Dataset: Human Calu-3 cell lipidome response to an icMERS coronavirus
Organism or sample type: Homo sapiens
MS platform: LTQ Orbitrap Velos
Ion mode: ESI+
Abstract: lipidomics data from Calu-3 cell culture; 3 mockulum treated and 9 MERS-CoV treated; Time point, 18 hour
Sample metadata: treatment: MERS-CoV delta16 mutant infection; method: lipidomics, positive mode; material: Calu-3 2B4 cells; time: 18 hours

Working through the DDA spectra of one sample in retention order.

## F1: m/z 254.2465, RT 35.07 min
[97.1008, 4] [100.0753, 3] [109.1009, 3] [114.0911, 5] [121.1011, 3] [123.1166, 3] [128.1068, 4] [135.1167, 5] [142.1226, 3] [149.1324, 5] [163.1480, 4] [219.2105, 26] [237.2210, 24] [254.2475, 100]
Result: Ion C16H32NO+, likely [M+H]+ of C16H31NO; structure open. Estimated probability 0.91.
Assigned peaks: 97.1008 C7H13+; 100.0753 C5H10NO+; 109.1009 C8H13+; 114.0911 C6H12NO+; 121.1011 C9H13+; 123.1166 C9H15+; 128.1068 C7H14NO+; 135.1167 C10H15+; 142.1226 C8H16NO+; 219.2105 C16H27+; 237.2210 C16H29O+; 254.2475 precursor

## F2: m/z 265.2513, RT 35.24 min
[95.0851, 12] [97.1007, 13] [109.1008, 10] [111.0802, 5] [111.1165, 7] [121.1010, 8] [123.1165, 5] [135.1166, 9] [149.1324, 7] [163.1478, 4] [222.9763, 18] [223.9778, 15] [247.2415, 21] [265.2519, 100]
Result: Composition C18H33O+; not identified further. Estimated probability 1.00.
Assigned peaks: 95.0851 C7H11+; 97.1007 C7H13+; 109.1008 C8H13+; 111.0802 C7H11O+; 111.1165 C8H15+; 121.1010 C9H13+; 123.1165 C9H15+; 135.1166 C10H15+; 149.1324 C11H17+; 163.1478 C12H19+; 247.2415 C18H31+; 265.2519 precursor

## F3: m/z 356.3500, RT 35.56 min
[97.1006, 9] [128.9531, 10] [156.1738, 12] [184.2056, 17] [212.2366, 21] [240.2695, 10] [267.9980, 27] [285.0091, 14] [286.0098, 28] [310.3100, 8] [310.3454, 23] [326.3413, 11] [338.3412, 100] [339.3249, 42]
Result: Composition C22H46NO2+; not identified further. Estimated probability 1.00.
Assigned peaks: 97.1006 C7H13+; 156.1738 C10H22N+; 184.2056 C12H26N+; 212.2366 C14H30N+; 310.3100 C20H40NO+; 310.3454 C21H44N+; 326.3413 C21H44NO+; 338.3412 C22H44NO+; 339.3249 C22H43O2+

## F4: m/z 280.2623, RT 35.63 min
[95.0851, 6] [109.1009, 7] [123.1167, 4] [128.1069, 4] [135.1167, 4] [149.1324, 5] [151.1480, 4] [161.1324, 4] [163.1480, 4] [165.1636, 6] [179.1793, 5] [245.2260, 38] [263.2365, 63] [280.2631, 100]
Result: Composition C18H34NO+; not identified further. Estimated probability 1.00.
Assigned peaks: 95.0851 C7H11+; 109.1009 C8H13+; 123.1167 C9H15+; 128.1069 C7H14NO+; 135.1167 C10H15+; 149.1324 C11H17+; 151.1480 C11H19+; 163.1480 C12H19+; 165.1636 C12H21+; 179.1793 C13H23+; 245.2260 C18H29+; 263.2365 C18H31O+; 280.2631 precursor

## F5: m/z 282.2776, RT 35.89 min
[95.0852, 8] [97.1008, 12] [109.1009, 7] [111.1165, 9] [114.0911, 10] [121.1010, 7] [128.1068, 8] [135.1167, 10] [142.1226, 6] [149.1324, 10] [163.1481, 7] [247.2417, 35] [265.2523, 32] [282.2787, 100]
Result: Lipid FA 18:1 amide (C18H35NO, [M+H]+), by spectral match.
Assigned peaks: 95.0852 C7H11+; 97.1008 C7H13+; 109.1009 C8H13+; 111.1165 C8H15+; 114.0911 C6H12NO+; 121.1010 C9H13+; 128.1068 C7H14NO+; 135.1167 C10H15+; 142.1226 C8H16NO+; 149.1324 C11H17+; 247.2417 C18H31+; 265.2523 C18H33O+; 282.2787 precursor

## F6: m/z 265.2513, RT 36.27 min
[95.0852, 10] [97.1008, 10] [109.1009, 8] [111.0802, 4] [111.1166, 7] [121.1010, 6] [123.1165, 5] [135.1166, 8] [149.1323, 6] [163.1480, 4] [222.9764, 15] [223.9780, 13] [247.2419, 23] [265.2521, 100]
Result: Composition C18H33O+; not identified further. Estimated probability 1.00.
Assigned peaks: 95.0852 C7H11+; 97.1008 C7H13+; 109.1009 C8H13+; 111.0802 C7H11O+; 111.1166 C8H15+; 121.1010 C9H13+; 123.1165 C9H15+; 135.1166 C10H15+; 149.1323 C11H17+; 163.1480 C12H19+; 247.2419 C18H31+; 265.2521 precursor

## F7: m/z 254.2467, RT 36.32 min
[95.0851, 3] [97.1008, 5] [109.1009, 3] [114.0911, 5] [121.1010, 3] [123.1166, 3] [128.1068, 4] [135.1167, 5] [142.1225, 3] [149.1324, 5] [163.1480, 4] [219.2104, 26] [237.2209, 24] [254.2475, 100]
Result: Ion C16H32NO+, likely [M+H]+ of C16H31NO; structure open. Likely class: Fatty Acyls. Estimated probability 0.91.
Assigned peaks: 95.0851 C7H11+; 97.1008 C7H13+; 109.1009 C8H13+; 114.0911 C6H12NO+; 121.1010 C9H13+; 123.1166 C9H15+; 128.1068 C7H14NO+; 135.1167 C10H15+; 142.1225 C8H16NO+; 219.2104 C16H27+; 237.2209 C16H29O+; 254.2475 precursor

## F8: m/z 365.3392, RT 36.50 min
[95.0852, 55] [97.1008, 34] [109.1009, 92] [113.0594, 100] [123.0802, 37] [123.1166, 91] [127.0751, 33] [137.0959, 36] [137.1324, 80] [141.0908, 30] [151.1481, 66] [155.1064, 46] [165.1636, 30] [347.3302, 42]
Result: Composition C24H45O2+; not identified further. Estimated probability 0.96.
Assigned peaks: 95.0852 C7H11+; 97.1008 C7H13+; 109.1009 C8H13+; 113.0594 C6H9O2+; 123.0802 C8H11O+; 123.1166 C9H15+; 127.0751 C7H11O2+; 137.0959 C9H13O+; 137.1324 C10H17+; 141.0908 C8H13O2+; 151.1481 C11H19+; 155.1064 C9H15O2+; 165.1636 C12H21+; 347.3302 C24H43O+

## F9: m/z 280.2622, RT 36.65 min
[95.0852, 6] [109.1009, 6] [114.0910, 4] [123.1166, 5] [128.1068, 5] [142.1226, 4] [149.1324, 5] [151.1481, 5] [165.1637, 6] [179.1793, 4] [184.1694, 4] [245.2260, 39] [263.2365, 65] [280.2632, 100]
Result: Composition C18H34NO+; not identified further. Estimated probability 1.00.
Assigned peaks: 95.0852 C7H11+; 109.1009 C8H13+; 114.0910 C6H12NO+; 123.1166 C9H15+; 128.1068 C7H14NO+; 142.1226 C8H16NO+; 149.1324 C11H17+; 151.1481 C11H19+; 165.1637 C12H21+; 179.1793 C13H23+; 184.1694 C11H22NO+; 245.2260 C18H29+; 263.2365 C18H31O+; 280.2632 precursor

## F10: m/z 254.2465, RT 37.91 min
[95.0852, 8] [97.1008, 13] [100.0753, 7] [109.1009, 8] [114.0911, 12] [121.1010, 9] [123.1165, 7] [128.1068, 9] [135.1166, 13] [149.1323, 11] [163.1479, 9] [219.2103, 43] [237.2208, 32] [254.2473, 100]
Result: Ion C16H32NO+, likely [M+H]+ of C16H31NO; structure open. Estimated probability 0.91.
Assigned peaks: 95.0852 C7H11+; 97.1008 C7H13+; 100.0753 C5H10NO+; 109.1009 C8H13+; 114.0911 C6H12NO+; 121.1010 C9H13+; 123.1165 C9H15+; 128.1068 C7H14NO+; 135.1166 C10H15+; 219.2103 C16H27+; 237.2208 C16H29O+; 254.2473 precursor

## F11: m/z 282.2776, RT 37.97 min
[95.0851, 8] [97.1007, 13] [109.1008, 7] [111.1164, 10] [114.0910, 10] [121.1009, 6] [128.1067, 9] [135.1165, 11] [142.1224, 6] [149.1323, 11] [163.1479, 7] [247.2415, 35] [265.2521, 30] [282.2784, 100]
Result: C18H35NO, seen as [M+H]+: FA 18:1 amide.
Assigned peaks: 95.0851 C7H11+; 97.1007 C7H13+; 109.1008 C8H13+; 111.1164 C8H15+; 114.0910 C6H12NO+; 121.1009 C9H13+; 128.1067 C7H14NO+; 135.1165 C10H15+; 142.1224 C8H16NO+; 149.1323 C11H17+; 247.2415 C18H31+; 265.2521 C18H33O+; 282.2784 precursor

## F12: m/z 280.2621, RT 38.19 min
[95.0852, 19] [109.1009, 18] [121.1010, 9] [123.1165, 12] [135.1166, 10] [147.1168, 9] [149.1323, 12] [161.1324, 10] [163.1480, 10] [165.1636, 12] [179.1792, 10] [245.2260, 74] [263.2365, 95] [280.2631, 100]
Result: Composition C18H34NO+; not identified further. Estimated probability 1.00.
Assigned peaks: 95.0852 C7H11+; 109.1009 C8H13+; 121.1010 C9H13+; 123.1165 C9H15+; 135.1166 C10H15+; 147.1168 C11H15+; 149.1323 C11H17+; 163.1480 C12H19+; 165.1636 C12H21+; 179.1792 C13H23+; 245.2260 C18H29+; 263.2365 C18H31O+; 280.2631 precursor

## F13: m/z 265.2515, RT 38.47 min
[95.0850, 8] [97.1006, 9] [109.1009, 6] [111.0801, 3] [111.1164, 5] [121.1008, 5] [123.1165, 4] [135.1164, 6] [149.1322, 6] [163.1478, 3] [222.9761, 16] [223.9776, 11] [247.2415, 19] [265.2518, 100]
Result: Composition C18H33O+; not identified further. Likely class: Fatty Acyls. Estimated probability 1.00.
Assigned peaks: 95.0850 C7H11+; 97.1006 C7H13+; 109.1009 C8H13+; 111.0801 C7H11O+; 111.1164 C8H15+; 121.1008 C9H13+; 123.1165 C9H15+; 135.1164 C10H15+; 149.1322 C11H17+; 163.1478 C12H19+; 247.2415 C18H31+; 265.2518 precursor

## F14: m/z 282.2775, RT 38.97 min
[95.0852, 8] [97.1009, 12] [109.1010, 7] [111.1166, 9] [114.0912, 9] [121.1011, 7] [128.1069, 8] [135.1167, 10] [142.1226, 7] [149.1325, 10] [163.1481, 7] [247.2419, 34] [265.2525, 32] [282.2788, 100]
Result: [M+H]+ of FA 18:1 amide, C18H35NO; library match, given at the level the spectrum supports.
Assigned peaks: 95.0852 C7H11+; 97.1009 C7H13+; 109.1010 C8H13+; 111.1166 C8H15+; 114.0912 C6H12NO+; 121.1011 C9H13+; 128.1069 C7H14NO+; 135.1167 C10H15+; 142.1226 C8H16NO+; 149.1325 C11H17+; 247.2419 C18H31+; 265.2525 C18H33O+; 282.2788 precursor

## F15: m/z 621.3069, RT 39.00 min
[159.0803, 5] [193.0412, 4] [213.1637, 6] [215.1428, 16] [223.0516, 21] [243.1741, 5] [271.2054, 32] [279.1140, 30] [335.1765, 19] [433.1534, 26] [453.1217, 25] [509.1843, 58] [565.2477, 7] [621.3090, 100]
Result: Ion C33H51O7P2+, likely [M+H]+ of C33H50O7P2; structure open. Estimated probability 0.96.
Chance of each structure for C33H50O7P2 [M+H]+: CC(C)(C)c1ccc(OP2OCC3(CO2)COP(=O)(Oc2ccc(C(C)(C)C)cc2C(C)(C)C)OC3)c(C(C)(C)C)c1, p=0.30; CC(C)(C)c1ccc(OP2(=O)OCC3(CO2)COP(=O)(c2ccc(C(C)(C)C)cc2C(C)(C)C)OC3)c(C(C)(C)C)c1 (in silico), p=0.04; none of these, p=0.66
Assigned peaks: 159.0803 C11H11O+; 213.1637 C16H21+; 215.1428 C15H19O+; 223.0516 C11H12O3P+; 243.1741 C17H23O+; 271.2054 C19H27O+; 279.1140 C15H20O3P+; 335.1765 C19H28O3P+; 433.1534 C19H31O7P2+; 453.1217 C21H27O7P2+; 509.1843 C25H35O7P2+; 565.2477 C29H43O7P2+; 621.3090 precursor

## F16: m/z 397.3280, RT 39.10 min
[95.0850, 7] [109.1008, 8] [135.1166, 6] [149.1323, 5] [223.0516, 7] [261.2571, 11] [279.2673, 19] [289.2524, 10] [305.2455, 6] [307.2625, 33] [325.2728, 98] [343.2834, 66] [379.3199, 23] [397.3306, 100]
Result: Composition C24H45O4+; not identified further. Estimated probability 0.95.
Chance of each structure for C24H44O4 [M+H]+: 1,6-dioxacyclohexacosane-7,26-dione, O=C1CCCCCCCCCCCCCCCCCCC(=O)OCCCCO1, p=0.11; none of these, p=0.89
Assigned peaks: 95.0850 C7H11+; 109.1008 C8H13+; 135.1166 C10H15+; 149.1323 C11H17+; 261.2571 C19H33+; 279.2673 C19H35O+; 307.2625 C20H35O2+; 325.2728 C20H37O3+; 343.2834 C20H39O4+; 379.3199 C24H43O3+; 397.3306 precursor

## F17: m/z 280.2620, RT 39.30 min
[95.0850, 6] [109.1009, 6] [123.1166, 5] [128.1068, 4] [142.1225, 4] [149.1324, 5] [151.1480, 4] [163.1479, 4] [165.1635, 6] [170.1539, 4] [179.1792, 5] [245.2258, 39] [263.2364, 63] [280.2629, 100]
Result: Composition C18H34NO+; not identified further. Estimated probability 1.00.
Assigned peaks: 95.0850 C7H11+; 109.1009 C8H13+; 123.1166 C9H15+; 128.1068 C7H14NO+; 142.1225 C8H16NO+; 149.1324 C11H17+; 151.1480 C11H19+; 163.1479 C12H19+; 165.1635 C12H21+; 170.1539 C10H20NO+; 179.1792 C13H23+; 245.2258 C18H29+; 263.2364 C18H31O+; 280.2629 precursor

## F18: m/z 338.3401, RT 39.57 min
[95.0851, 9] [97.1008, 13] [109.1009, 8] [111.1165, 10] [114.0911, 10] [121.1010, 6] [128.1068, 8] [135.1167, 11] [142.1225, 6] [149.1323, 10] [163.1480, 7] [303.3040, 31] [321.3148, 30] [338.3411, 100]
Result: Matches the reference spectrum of FA 22:1 amide: C22H43NO, ion [M+H]+.
Assigned peaks: 97.1008 C7H13+; 109.1009 C8H13+; 111.1165 C8H15+; 114.0911 C6H12NO+; 121.1010 C9H13+; 128.1068 C7H14NO+; 135.1167 C10H15+; 142.1225 C8H16NO+; 149.1323 C11H17+; 163.1480 C12H19+; 303.3040 C22H39+; 321.3148 C22H41O+; 338.3411 precursor

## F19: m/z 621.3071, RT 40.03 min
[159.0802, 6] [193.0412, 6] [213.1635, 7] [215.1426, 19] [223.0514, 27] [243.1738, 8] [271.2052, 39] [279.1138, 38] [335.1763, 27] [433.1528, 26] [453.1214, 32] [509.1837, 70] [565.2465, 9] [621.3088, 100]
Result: Ion C33H51O7P2+, likely [M+H]+ of C33H50O7P2; structure open. Likely class: Benzene and substituted derivatives. Estimated probability 0.96.
Chance of each structure for C33H50O7P2 [M+H]+: CC(C)(C)c1ccc(OP2OCC3(CO2)COP(=O)(Oc2ccc(C(C)(C)C)cc2C(C)(C)C)OC3)c(C(C)(C)C)c1, p=0.30; CC(C)(C)c1ccc(OP2(=O)OCC3(CO2)COP(=O)(c2ccc(C(C)(C)C)cc2C(C)(C)C)OC3)c(C(C)(C)C)c1 (in silico), p=0.04; none of these, p=0.66
Assigned peaks: 159.0802 C11H11O+; 213.1635 C16H21+; 215.1426 C15H19O+; 223.0514 C11H12O3P+; 243.1738 C17H23O+; 271.2052 C19H27O+; 279.1138 C15H20O3P+; 335.1763 C19H28O3P+; 433.1528 C19H31O7P2+; 453.1214 C21H27O7P2+; 509.1837 C25H35O7P2+; 565.2465 C29H43O7P2+; 621.3088 precursor

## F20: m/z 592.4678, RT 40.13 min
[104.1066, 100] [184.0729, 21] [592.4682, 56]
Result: [M+H]+ of LPC O-24:1, C32H66NO6P. Estimated probability 0.94.
Assigned peaks: 104.1066 C5H14NO+; 184.0729 C5H15NO4P+; 592.4682 precursor

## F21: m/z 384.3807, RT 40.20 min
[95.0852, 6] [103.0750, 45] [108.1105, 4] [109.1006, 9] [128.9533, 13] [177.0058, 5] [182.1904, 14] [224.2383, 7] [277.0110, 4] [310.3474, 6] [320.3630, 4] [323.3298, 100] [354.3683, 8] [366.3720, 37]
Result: Ion C24H50NO2+, likely [M+H]+ of C24H49NO2; structure open. Estimated probability 0.82.
Assigned peaks: 95.0852 C7H11+; 103.0750 C5H11O2+; 109.1006 C8H13+; 182.1904 C12H24N+; 310.3474 C21H44N+; 323.3298 C22H43O+; 366.3720 C24H48NO+

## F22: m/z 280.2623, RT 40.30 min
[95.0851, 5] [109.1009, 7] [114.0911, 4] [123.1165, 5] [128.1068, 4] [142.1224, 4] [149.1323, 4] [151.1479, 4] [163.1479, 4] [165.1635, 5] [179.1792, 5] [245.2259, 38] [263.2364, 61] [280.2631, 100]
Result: Composition C18H34NO+; not identified further. Likely class: Fatty Acyls. Estimated probability 1.00.
Assigned peaks: 95.0851 C7H11+; 109.1009 C8H13+; 114.0911 C6H12NO+; 123.1165 C9H15+; 128.1068 C7H14NO+; 142.1224 C8H16NO+; 149.1323 C11H17+; 151.1479 C11H19+; 163.1479 C12H19+; 165.1635 C12H21+; 179.1792 C13H23+; 245.2259 C18H29+; 263.2364 C18H31O+; 280.2631 precursor

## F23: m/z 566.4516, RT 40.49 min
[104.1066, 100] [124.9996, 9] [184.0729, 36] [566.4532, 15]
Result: Composition C30H65NO6P+; not identified further. Likely class: Glycerophospholipids. Estimated probability 1.00.
Assigned peaks: 104.1066 C5H14NO+; 124.9996 C2H6O4P+; 184.0729 C5H15NO4P+; 566.4532 precursor

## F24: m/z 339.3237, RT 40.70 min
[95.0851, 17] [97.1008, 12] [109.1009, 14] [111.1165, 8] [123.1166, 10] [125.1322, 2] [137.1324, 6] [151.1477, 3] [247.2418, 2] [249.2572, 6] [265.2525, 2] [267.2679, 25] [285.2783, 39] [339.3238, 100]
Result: Composition C22H43O2+; not identified further. Estimated probability 0.98.
Assigned peaks: 95.0851 C7H11+; 97.1008 C7H13+; 109.1009 C8H13+; 111.1165 C8H15+; 123.1166 C9H15+; 125.1322 C9H17+; 137.1324 C10H17+; 151.1477 C11H19+; 249.2572 C18H33+; 265.2525 C18H33O+; 267.2679 C18H35O+; 285.2783 C18H37O2+; 339.3238 precursor

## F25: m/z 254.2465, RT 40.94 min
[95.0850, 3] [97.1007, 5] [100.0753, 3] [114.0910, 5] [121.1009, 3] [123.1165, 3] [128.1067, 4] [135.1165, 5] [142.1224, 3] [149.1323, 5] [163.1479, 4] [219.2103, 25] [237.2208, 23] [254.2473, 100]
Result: Ion C16H32NO+, likely [M+H]+ of C16H31NO; structure open. Likely class: Fatty Acyls. Estimated probability 0.91.
Assigned peaks: 95.0850 C7H11+; 97.1007 C7H13+; 100.0753 C5H10NO+; 114.0910 C6H12NO+; 121.1009 C9H13+; 123.1165 C9H15+; 128.1067 C7H14NO+; 135.1165 C10H15+; 142.1224 C8H16NO+; 219.2103 C16H27+; 237.2208 C16H29O+; 254.2473 precursor

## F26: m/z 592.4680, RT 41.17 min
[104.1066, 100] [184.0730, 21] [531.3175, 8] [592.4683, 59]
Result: [M+H]+ of LPC O-24:1, C32H66NO6P. Estimated probability 0.93.
Assigned peaks: 104.1066 C5H14NO+; 184.0730 C5H15NO4P+; 592.4683 precursor

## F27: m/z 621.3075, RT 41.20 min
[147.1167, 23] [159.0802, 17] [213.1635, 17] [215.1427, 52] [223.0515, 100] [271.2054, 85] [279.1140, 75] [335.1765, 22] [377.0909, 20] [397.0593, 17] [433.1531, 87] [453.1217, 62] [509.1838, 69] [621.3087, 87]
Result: Ion C33H51O7P2+, likely [M+H]+ of C33H50O7P2; structure open. Likely class: Benzene and substituted derivatives. Estimated probability 0.96.
Chance of each structure for C33H50O7P2 [M+H]+: CC(C)(C)c1ccc(OP2OCC3(CO2)COP(=O)(Oc2ccc(C(C)(C)C)cc2C(C)(C)C)OC3)c(C(C)(C)C)c1, p=0.30; CC(C)(C)c1ccc(OP2(=O)OCC3(CO2)COP(=O)(c2ccc(C(C)(C)C)cc2C(C)(C)C)OC3)c(C(C)(C)C)c1 (in silico), p=0.04; none of these, p=0.66
Assigned peaks: 147.1167 C11H15+; 159.0802 C11H11O+; 213.1635 C16H21+; 215.1427 C15H19O+; 223.0515 C11H12O3P+; 271.2054 C19H27O+; 279.1140 C15H20O3P+; 335.1765 C19H28O3P+; 377.0909 C15H23O7P2+; 397.0593 C17H19O7P2+; 433.1531 C19H31O7P2+; 453.1217 C21H27O7P2+; 509.1838 C25H35O7P2+; 621.3087 precursor

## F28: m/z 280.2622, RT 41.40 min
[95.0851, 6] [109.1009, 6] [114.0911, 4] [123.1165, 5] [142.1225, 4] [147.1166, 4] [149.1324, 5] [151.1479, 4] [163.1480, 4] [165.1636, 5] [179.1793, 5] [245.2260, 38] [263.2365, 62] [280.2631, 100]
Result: Composition C18H34NO+; not identified further. Estimated probability 1.00.
Assigned peaks: 95.0851 C7H11+; 109.1009 C8H13+; 114.0911 C6H12NO+; 123.1165 C9H15+; 142.1225 C8H16NO+; 147.1166 C11H15+; 149.1324 C11H17+; 151.1479 C11H19+; 163.1480 C12H19+; 165.1636 C12H21+; 179.1793 C13H23+; 245.2260 C18H29+; 263.2365 C18H31O+; 280.2631 precursor

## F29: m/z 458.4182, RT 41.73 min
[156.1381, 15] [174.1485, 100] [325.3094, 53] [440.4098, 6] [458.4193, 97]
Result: Ion C27H56NO4+, likely [M+H]+ of C27H55NO4; structure open. Estimated probability 0.94.
Chance of each structure for C27H55NO4 [M+H]+: CCCCCCCCCCCCCCCCCC(=O)OC(C)CN(CC(C)O)CC(C)O (in silico), p=0.10; none of these, p=0.90
Assigned peaks: 156.1381 C9H18NO+; 174.1485 C9H20NO2+; 325.3094 C21H41O2+; 440.4098 C27H54NO3+; 458.4193 precursor

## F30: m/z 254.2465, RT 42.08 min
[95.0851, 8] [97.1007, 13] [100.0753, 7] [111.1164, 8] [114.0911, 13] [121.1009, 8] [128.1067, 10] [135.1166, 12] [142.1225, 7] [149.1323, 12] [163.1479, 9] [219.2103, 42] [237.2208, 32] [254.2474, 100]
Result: Ion C16H32NO+, likely [M+H]+ of C16H31NO; structure open. Estimated probability 0.91.
Assigned peaks: 95.0851 C7H11+; 97.1007 C7H13+; 100.0753 C5H10NO+; 111.1164 C8H15+; 114.0911 C6H12NO+; 121.1009 C9H13+; 128.1067 C7H14NO+; 135.1166 C10H15+; 142.1225 C8H16NO+; 219.2103 C16H27+; 237.2208 C16H29O+; 254.2474 precursor

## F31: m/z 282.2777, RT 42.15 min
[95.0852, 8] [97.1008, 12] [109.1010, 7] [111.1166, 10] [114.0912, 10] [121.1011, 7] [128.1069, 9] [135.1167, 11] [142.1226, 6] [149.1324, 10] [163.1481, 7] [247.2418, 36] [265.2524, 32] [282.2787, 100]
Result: C18H35NO, seen as [M+H]+: FA 18:1 amide. Double-bond position and branching are not determined.
Assigned peaks: 95.0852 C7H11+; 97.1008 C7H13+; 109.1010 C8H13+; 111.1166 C8H15+; 114.0912 C6H12NO+; 121.1011 C9H13+; 128.1069 C7H14NO+; 135.1167 C10H15+; 142.1226 C8H16NO+; 149.1324 C11H17+; 247.2418 C18H31+; 265.2524 C18H33O+; 282.2787 precursor

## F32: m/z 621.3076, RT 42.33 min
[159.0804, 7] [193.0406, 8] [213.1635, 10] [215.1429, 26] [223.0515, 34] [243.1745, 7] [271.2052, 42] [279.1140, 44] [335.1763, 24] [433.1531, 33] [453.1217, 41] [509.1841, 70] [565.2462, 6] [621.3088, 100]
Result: Ion C33H51O7P2+, likely [M+H]+ of C33H50O7P2; structure open. Likely class: Benzene and substituted derivatives. Estimated probability 0.96.
Chance of each structure for C33H50O7P2 [M+H]+: CC(C)(C)c1ccc(OP2OCC3(CO2)COP(=O)(Oc2ccc(C(C)(C)C)cc2C(C)(C)C)OC3)c(C(C)(C)C)c1, p=0.30; CC(C)(C)c1ccc(OP2(=O)OCC3(CO2)COP(=O)(c2ccc(C(C)(C)C)cc2C(C)(C)C)OC3)c(C(C)(C)C)c1 (in silico), p=0.04; none of these, p=0.66
Assigned peaks: 159.0804 C11H11O+; 213.1635 C16H21+; 215.1429 C15H19O+; 223.0515 C11H12O3P+; 243.1745 C17H23O+; 271.2052 C19H27O+; 279.1140 C15H20O3P+; 335.1763 C19H28O3P+; 433.1531 C19H31O7P2+; 453.1217 C21H27O7P2+; 509.1841 C25H35O7P2+; 565.2462 C29H43O7P2+; 621.3088 precursor

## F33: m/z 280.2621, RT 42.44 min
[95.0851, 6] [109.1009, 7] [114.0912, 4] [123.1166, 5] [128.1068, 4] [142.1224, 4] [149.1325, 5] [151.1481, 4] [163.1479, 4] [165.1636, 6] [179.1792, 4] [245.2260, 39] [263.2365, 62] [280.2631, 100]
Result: Composition C18H34NO+; not identified further. Estimated probability 1.00.
Assigned peaks: 95.0851 C7H11+; 109.1009 C8H13+; 114.0912 C6H12NO+; 123.1166 C9H15+; 128.1068 C7H14NO+; 142.1224 C8H16NO+; 149.1325 C11H17+; 151.1481 C11H19+; 163.1479 C12H19+; 165.1636 C12H21+; 179.1792 C13H23+; 245.2260 C18H29+; 263.2365 C18H31O+; 280.2631 precursor
